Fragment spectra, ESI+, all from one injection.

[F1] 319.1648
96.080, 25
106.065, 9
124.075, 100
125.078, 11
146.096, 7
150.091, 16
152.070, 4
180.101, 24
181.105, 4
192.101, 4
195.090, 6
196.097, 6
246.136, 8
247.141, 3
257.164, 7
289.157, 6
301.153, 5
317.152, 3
Best ion formula, uncertain: C17H23N2O4+. Confidence 0.82. Elutes at 4.0 min.
Peaks:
96.080 = C6H10N+
106.065 = C7H8N+
124.075 = C7H10NO+ loss of C10H13NO3
146.096 = C10H12N+ loss of C7H11NO4
150.091 = C9H12NO+ loss of C8H11NO3
152.070 = C8H10NO2+ loss of C9H13NO2
180.101 = C10H14NO2+ loss of C7H9NO2
192.101 = C11H14NO2+ loss of C6H9NO2
257.164 = C16H21N2O+ loss of CH2O3
301.153 = C17H21N2O3+ loss of H2O

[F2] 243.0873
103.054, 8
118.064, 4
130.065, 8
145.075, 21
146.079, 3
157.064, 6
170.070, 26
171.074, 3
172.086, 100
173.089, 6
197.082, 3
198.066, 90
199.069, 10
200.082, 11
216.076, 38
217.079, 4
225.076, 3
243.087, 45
[M+H]+, C12H10N4O2, Cc1cc2nc3[nH]c(=O)[nH]c(=O)c3nc2cc1C, lumichrome [level 2]. Elutes at 4.1 min.
Peaks:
103.054 = C8H7+ loss of C4H4N4O2
118.064 = C8H8N+ loss of C4H3N3O2
130.065 = C9H8N+ loss of C3H3N3O2
145.075 = C9H9N2+ loss of C3H2N2O2
170.070 = C10H8N3+ loss of C2H3NO2
172.086 = C10H10N3+ loss of C2HNO2
197.082 = C11H9N4+ loss of CH2O2
198.066 = C11H8N3O+ loss of CH3NO
200.082 = C11H10N3O+ loss of HNCO
216.076 = C11H10N3O2+ loss of HCN
243.087 = C12H11N4O2+ (precursor)

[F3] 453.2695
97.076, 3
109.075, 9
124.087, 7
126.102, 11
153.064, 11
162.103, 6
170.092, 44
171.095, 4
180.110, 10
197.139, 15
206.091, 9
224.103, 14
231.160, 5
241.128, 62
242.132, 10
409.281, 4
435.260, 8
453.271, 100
C22H37N4O6+; most likely C22H36N4O6 as [M+H]+. No structure assigned. Confidence 0.98. Elutes at 4.1 min.
Ranked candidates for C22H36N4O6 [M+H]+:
Cn1cncc1CC(NC(=O)CCNC(=O)CCCCCCCCCCC(=O)O)C(=O)O (in silico): 22%
other: 78%
Peaks:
97.076 = C5H9N2+
109.075 = C6H9N2+
124.087 = C6H10N3+
126.102 = C6H12N3+
162.103 = C9H12N3+
170.092 = C7H12N3O2+
197.139 = C9H17N4O+
206.091 = C10H12N3O2+
224.103 = C10H14N3O3+
231.160 = C13H19N4+
241.128 = C10H17N4O3+
409.281 = C21H37N4O4+ loss of CO2
435.260 = C22H35N4O5+ loss of H2O
453.271 = C22H37N4O6+ (precursor)

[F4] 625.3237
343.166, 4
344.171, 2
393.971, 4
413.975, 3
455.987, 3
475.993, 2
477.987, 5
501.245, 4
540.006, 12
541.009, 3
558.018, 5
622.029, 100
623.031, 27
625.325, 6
Unassigned. Elutes at 4.2 min.

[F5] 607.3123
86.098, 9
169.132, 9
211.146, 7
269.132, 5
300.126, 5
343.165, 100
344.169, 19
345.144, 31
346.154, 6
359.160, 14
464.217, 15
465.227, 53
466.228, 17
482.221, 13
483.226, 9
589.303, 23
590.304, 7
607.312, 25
C33H43N4O7+; most likely C33H42N4O7 as [M+H]+. No structure assigned. Confidence 0.91. Elutes at 4.2 min.
Peaks:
169.132 = C9H17N2O+
269.132 = C21H17+
343.165 = C19H23N2O4+
345.144 = C18H21N2O5+
346.154 = C21H20N3O2+
359.160 = C19H23N2O5+
464.217 = C26H30N3O5+ loss of C7H13NO2
465.227 = C28H33O6+ loss of C5H10N4O
483.226 = C30H31N2O4+ loss of C3H12N2O3
607.312 = C33H43N4O7+ (precursor)

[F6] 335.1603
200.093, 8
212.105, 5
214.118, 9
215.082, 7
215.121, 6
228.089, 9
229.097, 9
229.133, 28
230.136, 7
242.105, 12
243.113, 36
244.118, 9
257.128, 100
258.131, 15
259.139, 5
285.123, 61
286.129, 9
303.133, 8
C17H23N2O5+; most likely C17H22N2O5 as [M+H]+. No structure assigned. Confidence 0.93. Elutes at 4.4 min.
Peaks:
229.097 = C13H13N2O2+ loss of C4H10O3
229.133 = C14H17N2O+ loss of C3H6O4
257.128 = C15H17N2O2+ loss of C2H6O3
285.123 = C16H17N2O3+ loss of CH6O2
303.133 = C16H19N2O4+ loss of CH4O

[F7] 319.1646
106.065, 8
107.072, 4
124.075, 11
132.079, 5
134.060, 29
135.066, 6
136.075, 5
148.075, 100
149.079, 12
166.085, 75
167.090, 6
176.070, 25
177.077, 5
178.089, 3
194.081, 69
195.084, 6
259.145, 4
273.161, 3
C17H23N2O4+; most likely C17H22N2O4 as [M+H]+. No structure assigned. Confidence 0.87. Elutes at 4.4 min.
Peaks:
106.065 = C7H8N+
124.075 = C7H10NO+ loss of C10H13NO3
134.060 = C8H8NO+ loss of C9H15NO3
136.075 = C8H10NO+ loss of C9H13NO3
148.075 = C9H10NO+ loss of C8H13NO3
166.085 = C9H12NO2+ loss of C8H11NO2
176.070 = C10H10NO2+ loss of C7H13NO2
194.081 = C10H12NO3+ loss of C7H11NO

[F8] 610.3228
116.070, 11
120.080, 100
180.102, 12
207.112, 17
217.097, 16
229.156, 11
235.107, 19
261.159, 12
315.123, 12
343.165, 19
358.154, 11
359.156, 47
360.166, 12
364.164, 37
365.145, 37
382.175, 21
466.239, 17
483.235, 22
C32H44N5O7+; most likely C32H43N5O7 as [M+H]+. No structure assigned. Confidence 0.94. Elutes at 4.5 min.
Ranked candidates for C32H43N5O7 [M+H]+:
CC(C)CC(NC(=O)C(Cc1ccccc1)NC(=O)C(CO)NC(=O)C(N)Cc1ccccc1)C(=O)N1CCCC1C(=O)O (in silico): 15%
CCC(C)C(NC(=O)C(Cc1ccccc1)NC(=O)C(CO)NC(=O)C(N)Cc1ccccc1)C(=O)N1CCCC1C(=O)O (in silico): 6%
other: 79%
Peaks:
116.070 = C5H10NO2+
120.080 = C8H10N+
180.102 = C10H14NO2+
207.112 = C11H15N2O2+
217.097 = C12H13N2O2+
235.107 = C12H15N2O3+
261.159 = C15H21N2O2+
343.165 = C19H23N2O4+
358.154 = C22H20N3O2+
359.156 = C14H23N4O7+
360.166 = C17H22N5O4+
364.164 = C21H22N3O3+
365.145 = C16H21N4O6+
382.175 = C21H24N3O4+
466.239 = C22H34N4O7+•

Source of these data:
Organism or sample type: Acinonyx jubatus
Acquired on: maXis
Material: feces
Method: C18 positive ESI maXis
Time: DAY 2
Treatment: diet change to new meat diet
Health: healthy
Study: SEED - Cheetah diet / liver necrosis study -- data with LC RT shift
